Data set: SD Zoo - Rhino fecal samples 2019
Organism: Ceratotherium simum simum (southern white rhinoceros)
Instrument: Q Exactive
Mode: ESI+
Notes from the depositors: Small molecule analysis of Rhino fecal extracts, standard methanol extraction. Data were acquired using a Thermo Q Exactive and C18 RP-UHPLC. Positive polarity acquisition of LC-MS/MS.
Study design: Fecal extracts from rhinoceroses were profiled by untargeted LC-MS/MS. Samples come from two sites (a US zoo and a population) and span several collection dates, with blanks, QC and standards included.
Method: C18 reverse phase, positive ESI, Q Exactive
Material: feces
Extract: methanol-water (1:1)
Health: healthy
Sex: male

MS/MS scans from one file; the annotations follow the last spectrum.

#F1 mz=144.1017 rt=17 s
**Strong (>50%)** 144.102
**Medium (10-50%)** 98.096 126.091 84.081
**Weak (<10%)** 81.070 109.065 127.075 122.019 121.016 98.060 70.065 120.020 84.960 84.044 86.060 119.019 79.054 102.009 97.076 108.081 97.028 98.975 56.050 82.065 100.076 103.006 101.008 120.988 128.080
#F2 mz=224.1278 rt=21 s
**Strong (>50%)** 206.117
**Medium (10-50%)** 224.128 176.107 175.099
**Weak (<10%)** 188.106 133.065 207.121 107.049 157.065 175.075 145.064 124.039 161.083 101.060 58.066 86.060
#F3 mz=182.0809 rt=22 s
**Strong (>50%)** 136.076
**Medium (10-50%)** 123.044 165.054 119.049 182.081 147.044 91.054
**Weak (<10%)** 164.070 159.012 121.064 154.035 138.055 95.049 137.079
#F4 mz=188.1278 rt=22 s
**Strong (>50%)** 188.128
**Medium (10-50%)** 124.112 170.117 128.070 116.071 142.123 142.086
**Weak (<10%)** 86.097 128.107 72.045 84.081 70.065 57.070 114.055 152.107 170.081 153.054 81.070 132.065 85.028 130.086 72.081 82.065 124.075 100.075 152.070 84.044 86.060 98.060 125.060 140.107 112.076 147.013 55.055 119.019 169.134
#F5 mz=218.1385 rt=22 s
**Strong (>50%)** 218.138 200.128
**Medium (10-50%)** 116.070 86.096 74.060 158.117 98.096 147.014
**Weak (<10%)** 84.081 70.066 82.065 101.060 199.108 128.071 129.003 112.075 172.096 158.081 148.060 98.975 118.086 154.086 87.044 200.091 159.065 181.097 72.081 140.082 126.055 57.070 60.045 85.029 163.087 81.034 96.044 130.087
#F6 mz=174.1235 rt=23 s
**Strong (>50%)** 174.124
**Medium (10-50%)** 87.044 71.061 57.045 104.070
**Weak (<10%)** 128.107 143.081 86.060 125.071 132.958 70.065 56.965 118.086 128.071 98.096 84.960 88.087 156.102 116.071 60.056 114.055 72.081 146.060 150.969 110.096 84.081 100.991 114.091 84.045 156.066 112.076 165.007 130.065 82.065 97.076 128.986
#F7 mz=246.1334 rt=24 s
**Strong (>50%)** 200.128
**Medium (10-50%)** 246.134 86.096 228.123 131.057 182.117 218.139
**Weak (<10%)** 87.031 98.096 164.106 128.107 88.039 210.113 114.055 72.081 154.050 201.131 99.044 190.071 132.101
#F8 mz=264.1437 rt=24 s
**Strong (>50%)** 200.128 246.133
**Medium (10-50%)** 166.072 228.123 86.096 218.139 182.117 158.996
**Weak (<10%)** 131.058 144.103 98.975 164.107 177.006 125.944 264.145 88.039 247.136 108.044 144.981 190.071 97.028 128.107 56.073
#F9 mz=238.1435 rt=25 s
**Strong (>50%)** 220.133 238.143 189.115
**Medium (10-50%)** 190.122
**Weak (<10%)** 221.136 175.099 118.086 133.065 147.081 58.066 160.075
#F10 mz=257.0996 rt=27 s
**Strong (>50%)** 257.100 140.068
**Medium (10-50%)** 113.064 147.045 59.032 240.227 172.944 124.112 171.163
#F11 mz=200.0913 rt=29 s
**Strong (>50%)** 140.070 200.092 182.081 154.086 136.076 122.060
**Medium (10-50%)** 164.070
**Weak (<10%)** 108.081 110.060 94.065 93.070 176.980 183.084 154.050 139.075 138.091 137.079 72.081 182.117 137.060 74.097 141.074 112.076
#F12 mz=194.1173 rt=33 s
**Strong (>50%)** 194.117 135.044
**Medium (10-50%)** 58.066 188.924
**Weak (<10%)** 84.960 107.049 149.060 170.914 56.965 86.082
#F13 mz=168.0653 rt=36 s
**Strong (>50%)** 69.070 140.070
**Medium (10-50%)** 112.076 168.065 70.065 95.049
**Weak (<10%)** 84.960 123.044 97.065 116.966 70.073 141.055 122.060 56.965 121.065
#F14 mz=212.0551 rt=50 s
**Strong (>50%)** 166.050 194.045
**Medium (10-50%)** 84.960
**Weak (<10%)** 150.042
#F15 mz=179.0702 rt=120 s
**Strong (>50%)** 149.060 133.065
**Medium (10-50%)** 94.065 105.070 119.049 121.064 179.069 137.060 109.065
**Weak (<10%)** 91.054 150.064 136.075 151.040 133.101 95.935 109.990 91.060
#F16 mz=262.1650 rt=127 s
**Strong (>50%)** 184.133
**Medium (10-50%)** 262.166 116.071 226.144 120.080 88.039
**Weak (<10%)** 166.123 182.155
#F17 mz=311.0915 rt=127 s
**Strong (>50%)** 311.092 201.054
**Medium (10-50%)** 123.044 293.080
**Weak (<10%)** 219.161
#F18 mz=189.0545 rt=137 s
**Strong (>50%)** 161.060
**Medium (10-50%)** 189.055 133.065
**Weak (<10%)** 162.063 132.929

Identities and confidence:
F1 (144.1017): Ion formula C7H14NO2+; adduct and structure open. Estimated probability 1.00.
Peaks:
  56.050 = C3H6N+ loss of C4H8O2
  70.065 = C4H8N+ loss of C3H6O2
  79.054 = C6H7+ loss of CH7NO2
  81.070 = C6H9+ loss of CH5NO2
  82.065 = C5H8N+ loss of C2H6O2
  84.044 = C4H6NO+ loss of C3H8O
  84.081 = C5H10N+ loss of C2H4O2
  86.060 = C4H8NO+ loss of C3H6O
  98.060 = C5H8NO+ loss of C2H6O
  98.096 = C6H12N+ loss of CH2O2
  100.076 = C5H10NO+ loss of C2H4O
  108.081 = C7H10N+ loss of 2 H2O
  109.065 = C7H9O+ loss of H2O + NH3
  126.091 = C7H12NO+ loss of H2O
  127.075 = C7H11O2+ loss of NH3
  144.102 = C7H14NO2+ precursor
F2 (224.1278): Ion formula C12H18NO3+; adduct and structure open.
Peaks:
  107.049 = C7H7O+ loss of C5H11NO2
  133.065 = C9H9O+ loss of C3H9NO2
  145.064 = C10H9O+ loss of C2H9NO2
  157.065 = C11H9O+ loss of CH9NO2
  175.075 = C11H11O2+ loss of CH7NO
  175.099 = C11H13NO+•
  176.107 = C11H14NO+ loss of CH4O2
  188.106 = C12H14NO+ loss of 2 H2O
  206.117 = C12H16NO2+ loss of H2O
  224.128 = C12H18NO3+ precursor
F3 (182.0809): Neutral formula C9H11NO3 ([M+H]+); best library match Tyrosine, SMILES NC(Cc1ccc(O)cc1)C(=O)O.
Peaks:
  91.054 = C7H7+ loss of C2H5NO3
  95.049 = C6H7O+ loss of C3H5NO2
  119.049 = C8H7O+ loss of CH5NO2
  121.064 = C8H9O+ loss of CH3NO2
  123.044 = C7H7O2+ loss of C2H5NO
  136.076 = C8H10NO+ loss of CH2O2
  147.044 = C9H7O2+ loss of H2O + NH3
  165.054 = C9H9O3+ loss of NH3
  182.081 = C9H12NO3+ precursor
F4 (188.1278): Ion formula C9H18NO3+; adduct and structure open. Class: Carboxylic acids and derivatives. Estimated probability 1.00.
Peaks:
  55.055 = C4H7+ loss of C5H11NO3
  57.070 = C4H9+ loss of C5H9NO3
  70.065 = C4H8N+ loss of C5H10O3
  72.045 = C3H6NO+ loss of C6H12O2
  72.081 = C4H10N+ loss of C5H8O3
  81.070 = C6H9+ loss of C3H9NO3
  82.065 = C5H8N+ loss of C4H10O3
  84.044 = C4H6NO+ loss of C5H12O2
  84.081 = C5H10N+ loss of C4H8O3
  85.028 = C4H5O2+ loss of C5H13NO
  86.060 = C4H8NO+ loss of C5H10O2
  86.097 = C5H12N+ loss of C4H6O3
  98.060 = C5H8NO+ loss of C4H10O2
  100.075 = C5H10NO+ loss of C4H8O2
  112.076 = C6H10NO+ loss of C3H8O2
  114.055 = C5H8NO2+ loss of C4H10O
  116.071 = C5H10NO2+ loss of C4H8O
  124.075 = C7H10NO+ loss of C2H8O2
  124.112 = C8H14N+ loss of CH2O2 + H2O
  125.060 = C7H9O2+ loss of C2H9NO
  128.070 = C6H10NO2+ loss of C3H8O
  128.107 = C7H14NO+ loss of C2H4O2
  130.086 = C6H12NO2+ loss of C3H6O
  132.065 = C5H10NO3+ loss of C4H8
  140.107 = C8H14NO+ loss of CH4O2
  142.086 = C7H12NO2+ loss of C2H6O
  142.123 = C8H16NO+ loss of CH2O2
  152.107 = C9H14NO+ loss of 2 H2O
  170.117 = C9H16NO2+ loss of H2O
  188.128 = C9H18NO3+ precursor
F5 (218.1385): Ion formula C10H20NO4+; adduct and structure open. Estimated probability 0.99.
Peaks:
  57.070 = C4H9+ loss of C6H11NO4
  60.045 = C2H6NO+ loss of C8H14O3
  70.066 = C4H8N+ loss of C6H12O4
  72.081 = C4H10N+ loss of C6H10O4
  74.060 = C3H8NO+ loss of C7H12O3
  81.034 = C5H5O+ loss of C5H15NO3
  82.065 = C5H8N+ loss of C5H12O4
  84.081 = C5H10N+ loss of C5H10O4
  85.029 = C4H5O2+ loss of C6H15NO2
  86.096 = C5H12N+ loss of C5H8O4
  87.044 = C4H7O2+ loss of C6H13NO2
  96.044 = C5H6NO+ loss of C5H14O3
  98.096 = C6H12N+ loss of C4H8O4
  101.060 = C5H9O2+ loss of C5H11NO2
  112.075 = C6H10NO+ loss of C4H10O3
  116.070 = C5H10NO2+ loss of C5H10O2
  118.086 = C5H12NO2+ loss of C5H8O2
  128.071 = C6H10NO2+ loss of C4H10O2
  130.087 = C6H12NO2+ loss of C4H8O2
  148.060 = C5H10NO4+ loss of C5H10
  154.086 = C8H12NO2+ loss of C2H8O2
  158.081 = C7H12NO3+ loss of C3H8O
  158.117 = C8H16NO2+ loss of C2H4O2
  159.065 = C7H11O4+ loss of C3H9N
  172.096 = C8H14NO3+ loss of C2H6O
  200.128 = C10H18NO3+ loss of H2O
  218.138 = C10H20NO4+ precursor
F6 (174.1235): Ion C7H16N3O2+, likely [M+H]+ of C7H15N3O2; structure open.
Peaks:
  57.045 = C2H5N2+ loss of C5H11NO2
  70.065 = C4H8N+ loss of C3H8N2O2
  71.061 = C3H7N2+ loss of C4H9NO2
  72.081 = C4H10N+ loss of C3H6N2O2
  82.065 = C5H8N+ loss of C2H8N2O2
  84.045 = C4H6NO+ loss of C3H10N2O
  84.081 = C5H10N+ loss of C2H6N2O2
  86.060 = C4H8NO+ loss of C3H8N2O
  87.044 = C4H7O2+ loss of C3H9N3
  88.087 = C3H10N3+ loss of C4H6O2
  97.076 = C5H9N2+ loss of C2H7NO2
  98.096 = C6H12N+ loss of CH4N2O2
  104.070 = C4H10NO2+ loss of C3H6N2
  112.076 = C6H10NO+ loss of CH6N2O
  114.055 = C5H8NO2+ loss of C2H8N2
  114.091 = C6H12NO+ loss of CH4N2O
  116.071 = C5H10NO2+ loss of C2H6N2
  118.086 = C5H12NO2+ loss of C2H4N2
  125.071 = C6H9N2O+ loss of CH7NO
  128.071 = C6H10NO2+ loss of CH6N2
  143.081 = C6H11N2O2+ loss of CH5N
  174.124 = C7H16N3O2+ precursor
Candidates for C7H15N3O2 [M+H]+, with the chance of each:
  CN=C(NC)NCCCC(=O)O (in silico): 0.21
  none of these: 0.79
F7 (246.1334): Ion formula C11H20NO5+; adduct and structure open. Class: Carboxylic acids and derivatives. Estimated probability 1.00.
Peaks:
  72.081 = C4H10N+ loss of C7H10O5
  86.096 = C5H12N+ loss of C6H8O5
  88.039 = C3H6NO2+ loss of C8H14O3
  98.096 = C6H12N+ loss of C5H8O5
  99.044 = C5H7O2+ loss of C6H13NO3
  114.055 = C5H8NO2+ loss of C6H12O3
  128.107 = C7H14NO+ loss of C4H6O4
  164.106 = C10H14NO+ loss of CH6O4
  182.117 = C10H16NO2+ loss of CH2O2 + H2O
  200.128 = C10H18NO3+ loss of CH2O2
  210.113 = C11H16NO3+ loss of 2 H2O
  218.139 = C10H20NO4+ loss of CO
  228.123 = C11H18NO4+ loss of H2O
  246.134 = C11H20NO5+ precursor
F8 (264.1437): Ion C11H22NO6+, likely [M+H]+ of C11H21NO6; structure open.
Peaks:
  86.096 = C5H12N+ loss of C6H10O6
  88.039 = C3H6NO2+ loss of C8H16O4
  97.028 = C5H5O2+ loss of C6H17NO4
  108.044 = C6H6NO+ loss of C5H16O5
  128.107 = C7H14NO+ loss of C4H8O5
  144.103 = C7H14NO2+ loss of C4H8O4
  164.107 = C10H14NO+ loss of CH8O5
  182.117 = C10H16NO2+ loss of CH6O4
  190.071 = C7H12NO5+ loss of C4H10O
  200.128 = C10H18NO3+ loss of CH2O2 + H2O
  218.139 = C10H20NO4+ loss of CH2O2
  228.123 = C11H18NO4+ loss of 2 H2O
  246.133 = C11H20NO5+ loss of H2O
  264.145 = C11H22NO6+ precursor
Candidates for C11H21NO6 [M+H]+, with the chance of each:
  CC(C)CC(NCC(=O)C(O)C(O)CO)C(=O)O: 0.19
  CC(C)CC(NCC1(O)OCC(O)C1O)C(=O)O (in silico): 0.06
  none of these: 0.75
F9 (238.1435): Ion C13H20NO3+, likely [M+H]+ of C13H19NO3; structure open. Estimated probability 0.97.
Peaks:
  118.086 = C5H12NO2+ loss of C8H8O
  133.065 = C9H9O+ loss of C4H11NO2
  147.081 = C10H11O+ loss of C3H9NO2
  189.115 = C12H15NO+•
  190.122 = C12H16NO+ loss of CH4O2
  220.133 = C13H18NO2+ loss of H2O
  238.143 = C13H20NO3+ precursor
F10 (257.0996): Unknown.
F11 (200.0913): Ion formula C9H14NO4+; adduct and structure open. Estimated probability 1.00.
Peaks:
  93.070 = C7H9+ loss of C2H5NO4
  94.065 = C6H8N+ loss of C3H6O4
  108.081 = C7H10N+ loss of C2H4O4
  110.060 = C6H8NO+ loss of C3H6O3
  122.060 = C7H8NO+ loss of C2H6O3
  136.076 = C8H10NO+ loss of CH2O2 + H2O
  140.070 = C7H10NO2+ loss of C2H4O2
  154.050 = C7H8NO3+ loss of C2H6O
  154.086 = C8H12NO2+ loss of CH2O2
  164.070 = C9H10NO2+ loss of 2 H2O
  182.081 = C9H12NO3+ loss of H2O
  200.092 = C9H14NO4+ precursor
F12 (194.1173): Ion formula C11H16NO2+; adduct and structure open. Estimated probability 1.00.
Peaks:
  58.066 = C3H8N+ loss of C8H8O2
  107.049 = C7H7O+ loss of C4H9NO
  135.044 = C8H7O2+ loss of C3H9N
  149.060 = C9H9O2+ loss of C2H7N
  194.117 = C11H16NO2+ precursor
Candidates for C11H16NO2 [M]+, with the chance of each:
  (4-carboxyphenyl)methyl-trimethylazanium, C[N+](C)(C)Cc1ccc(C(=O)O)cc1: 0.31
  (3-carboxyphenyl)methyl-trimethylazanium, C[N+](C)(C)Cc1cccc(C(=O)O)c1: 0.05
  none of these: 0.64
F13 (168.0653): Ion formula C8H10NO3+; adduct and structure open.
Peaks:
  69.070 = C5H9+ loss of C3HNO3
  70.065 = C4H8N+ loss of C4H2O3
  95.049 = C6H7O+ loss of C2H3NO2
  97.065 = C6H9O+ loss of C2HNO2
  112.076 = C6H10NO+ loss of C2O2
  123.044 = C7H7O2+ loss of CH3NO
  140.070 = C7H10NO2+ loss of CO
  141.055 = C7H9O3+ loss of HCN
  168.065 = C8H10NO3+ precursor
F14 (212.0551): Ion C9H10NO5+, likely [M+H]+ of C9H9NO5; structure open. Estimated probability 0.96.
Peaks:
  166.050 = C8H8NO3+ loss of CH2O2
  194.045 = C9H8NO4+ loss of H2O
Candidates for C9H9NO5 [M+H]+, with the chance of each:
  DIMBOA, COc1ccc2c(c1)OC(O)C(=O)N2O: 0.14
  none of these: 0.86
F15 (179.0702): Ion C10H11O3+, likely [M+H]+ of C10H10O3; structure open.
Peaks:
  91.054 = C7H7+ loss of C3H4O3
  105.070 = C8H9+ loss of C2H2O3
  109.065 = C7H9O+ loss of C3H2O2
  119.049 = C8H7O+ loss of C2H4O2
  121.064 = C8H9O+ loss of C2H2O2
  133.065 = C9H9O+ loss of CH2O2
  137.060 = C8H9O2+ loss of C2H2O
  149.060 = C9H9O2+ loss of CH2O
  151.040 = C8H7O3+ loss of C2H4
  179.069 = C10H11O3+ precursor
Candidates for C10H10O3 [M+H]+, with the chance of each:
  2-Oxo-4-phenylbutyric acid, O=C(O)C(=O)CCc1ccccc1: 0.26
  none of these: 0.74
F16 (262.1650): Ion C12H24NO5+, likely [M+H]+ of C12H23NO5; structure open.
Peaks:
  88.039 = C3H6NO2+ loss of C9H18O3
  116.071 = C5H10NO2+ loss of C7H14O3
  120.080 = C8H10N+ loss of C4H14O5
  166.123 = C10H16NO+ loss of C2H8O4
  182.155 = C11H20NO+ loss of CH4O4
  184.133 = C10H18NO2+ loss of C2H6O3
  226.144 = C12H20NO3+ loss of 2 H2O
  262.166 = C12H24NO5+ precursor
F17 (311.0915): Ion formula C18H15O5+; adduct and structure open. Estimated probability 0.97.
Peaks:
  123.044 = C7H7O2+ loss of C11H8O3
  201.054 = C12H9O3+ loss of C6H6O2
  293.080 = C18H13O4+ loss of H2O
  311.092 = C18H15O5+ precursor
F18 (189.0545): Ion formula C11H9O3+; adduct and structure open. Estimated probability 1.00.
Peaks:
  133.065 = C9H9O+ loss of C2O2
  161.060 = C10H9O2+ loss of CO
  189.055 = C11H9O3+ precursor
